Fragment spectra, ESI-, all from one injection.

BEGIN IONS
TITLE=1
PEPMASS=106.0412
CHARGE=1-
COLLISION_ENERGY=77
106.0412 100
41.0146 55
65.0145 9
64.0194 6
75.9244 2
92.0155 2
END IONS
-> C5H4N3-; most likely C5H5N3 as [M-H]-. No structure assigned. (p = 0.90). It comes off at 3.9 min.
Chance of each structure for C5H5N3 [M-H]-: 5-ethynyl-1H-imidazol-2-amine, C#Cc1cnc(N)[nH]1: 0.11; CC(CC#N)=NC#N (in silico): 0.04; something else: 0.85
Assigned peaks: 64.0194: C4H2N-; 65.0145: C3HN2-; 106.0412: precursor

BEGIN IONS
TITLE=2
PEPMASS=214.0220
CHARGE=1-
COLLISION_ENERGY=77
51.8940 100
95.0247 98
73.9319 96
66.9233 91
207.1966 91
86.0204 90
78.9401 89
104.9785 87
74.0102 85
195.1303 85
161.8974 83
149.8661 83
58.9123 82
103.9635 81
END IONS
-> No annotation. It comes off at 4.0 min.

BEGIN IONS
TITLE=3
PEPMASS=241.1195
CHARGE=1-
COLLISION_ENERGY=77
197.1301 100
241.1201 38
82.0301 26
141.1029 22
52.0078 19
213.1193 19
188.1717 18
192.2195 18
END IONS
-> C11H17N2O4-; most likely C11H18N2O4 as [M-H]-. No structure assigned. Class: Carboxylic acids and derivatives. (p = 0.95). It comes off at 3.9 min.
Chance of each structure for C11H18N2O4 [M-H]-: Pyroglutamylleucine, CC(C)CC(NC(=O)C1CCC(=O)N1)C(=O)O: 0.25; PyroglutamylIsoleucine, CCC(C)C(NC(=O)C1CCC(=O)N1)C(=O)O: 0.08; something else: 0.67
Assigned peaks: 82.0301: C4H4NO-; 141.1029: C7H13N2O-; 197.1301: C10H17N2O2-; 241.1201: precursor

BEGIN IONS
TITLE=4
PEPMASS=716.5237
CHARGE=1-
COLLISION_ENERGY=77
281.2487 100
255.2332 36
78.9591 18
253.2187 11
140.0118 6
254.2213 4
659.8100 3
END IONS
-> Head-group and chain ions give phosphatidylethanolamine: PE 16:0_18:1, C39H76NO8P, [M-H]-. It comes off at 4.0 min.
Assigned peaks: 78.9591: O3P-; 140.0118: C2H7NO4P-; 255.2332: C16H31O2-; 281.2487: C18H33O2-

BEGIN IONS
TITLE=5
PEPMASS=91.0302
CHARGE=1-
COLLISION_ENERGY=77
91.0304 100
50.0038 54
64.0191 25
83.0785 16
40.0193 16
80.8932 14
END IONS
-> C5H3N2-; most likely C5H4N2 as [M-H]-. No structure assigned. (p = 0.94). It comes off at 3.9 min.
Chance of each structure for C5H4N2 [M-H]-: Pyrrole-2-carbonitrile, N#Cc1ccc[nH]1: 0.15; 1H-pyrrole-3-carbonitrile, N#Cc1cc[nH]c1: 0.06; something else: 0.79
Assigned peaks: 50.0038: C3N-; 64.0191: C4H2N-; 91.0304: precursor

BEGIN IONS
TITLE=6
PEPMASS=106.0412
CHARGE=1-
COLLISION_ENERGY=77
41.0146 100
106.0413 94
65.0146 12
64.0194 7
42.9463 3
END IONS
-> C5H4N3-; most likely C5H5N3 as [M-H]-. No structure assigned. (p = 0.90). It comes off at 4.0 min.
Chance of each structure for C5H5N3 [M-H]-: 5-ethynyl-1H-imidazol-2-amine, C#Cc1cnc(N)[nH]1: 0.11; CC(CC#N)=NC#N (in silico): 0.04; something else: 0.85
Assigned peaks: 64.0194: C4H2N-; 65.0146: C3HN2-; 106.0413: precursor

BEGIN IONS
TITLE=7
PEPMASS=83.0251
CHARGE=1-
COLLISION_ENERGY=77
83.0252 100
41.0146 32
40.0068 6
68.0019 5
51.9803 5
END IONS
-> C3H3N2O-; most likely C3H4N2O as [M-H]-. No structure assigned. (p = 0.99). It comes off at 3.9 min.
Chance of each structure for C3H4N2O [M-H]-: N-cyanoacetamide, CC(=O)NC#N: 0.43; something else: 0.57
Assigned peaks: 68.0019: C2N2O-•; 83.0252: precursor

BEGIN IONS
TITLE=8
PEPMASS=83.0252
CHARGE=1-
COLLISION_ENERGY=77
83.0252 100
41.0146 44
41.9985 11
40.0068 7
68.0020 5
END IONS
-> C3H3N2O-; most likely C3H4N2O as [M-H]-. No structure assigned. (p = 0.98). It comes off at 4.0 min.
Chance of each structure for C3H4N2O [M-H]-: N-cyanoacetamide, CC(=O)NC#N: 0.43; something else: 0.57
Assigned peaks: 41.9985: CNO-; 68.0020: C2N2O-•; 83.0252: precursor

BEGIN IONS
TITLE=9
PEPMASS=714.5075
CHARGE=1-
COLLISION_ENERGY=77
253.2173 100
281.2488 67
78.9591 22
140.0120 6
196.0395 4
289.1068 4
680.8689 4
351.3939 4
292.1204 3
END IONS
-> Fragments are those of a phosphatidylethanolamine. Mass fits PE 16:1_18:1, C39H74NO8P, as [M-H]-. It comes off at 3.9 min.
Assigned peaks: 78.9591: O3P-; 140.0120: C2H7NO4P-; 253.2173: C16H29O2-; 281.2488: C18H33O2-

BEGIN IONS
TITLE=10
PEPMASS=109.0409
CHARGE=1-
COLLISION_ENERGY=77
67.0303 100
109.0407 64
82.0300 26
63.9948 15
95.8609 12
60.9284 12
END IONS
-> C5H5N2O-; most likely C5H6N2O as [M-H]-. No structure assigned. (p = 0.97). It comes off at 3.9 min.
Assigned peaks: 63.9948: C4O-•; 67.0303: C3H3N2-; 82.0300: C4H4NO-; 109.0407: precursor

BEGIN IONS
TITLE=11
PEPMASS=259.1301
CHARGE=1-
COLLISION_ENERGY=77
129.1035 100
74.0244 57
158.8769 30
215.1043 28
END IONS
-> C11H19N2O5-; most likely C11H20N2O5 as [M-H]-. No structure assigned. Class: Carboxylic acids and derivatives. (p = 0.99). It comes off at 4.0 min.
Chance of each structure for C11H20N2O5 [M-H]-: CC(=O)NC(C(=O)NC(C(=O)O)C(C)O)C(C)C (in silico): 0.07; CC(O)CC(=O)NC(C(=O)NCC(=O)O)C(C)C (in silico): 0.04; something else: 0.89
Assigned peaks: 74.0244: C2H4NO2-; 129.1035: C6H13N2O-; 215.1043: C9H15N2O4-

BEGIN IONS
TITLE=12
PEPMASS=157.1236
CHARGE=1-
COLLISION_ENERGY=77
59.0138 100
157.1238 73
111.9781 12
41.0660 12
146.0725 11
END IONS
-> C9H17O2-; most likely C9H18O2 as [M-H]-. No structure assigned. (p = 0.92). It comes off at 3.9 min.
Chance of each structure for C9H18O2 [M-H]-: Heptyl acetate, CCCCCCCOC(C)=O: 0.28; something else: 0.72
Assigned peaks: 59.0138: C2H3O2-; 157.1238: precursor

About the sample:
Species: Escherichia coli
Instrument: Thermo Orbitrap Exploris 240
Time: 0 h
Material: bacterial cell pellet
Dose: 4x MIC
Strain: clinical isolate
Project: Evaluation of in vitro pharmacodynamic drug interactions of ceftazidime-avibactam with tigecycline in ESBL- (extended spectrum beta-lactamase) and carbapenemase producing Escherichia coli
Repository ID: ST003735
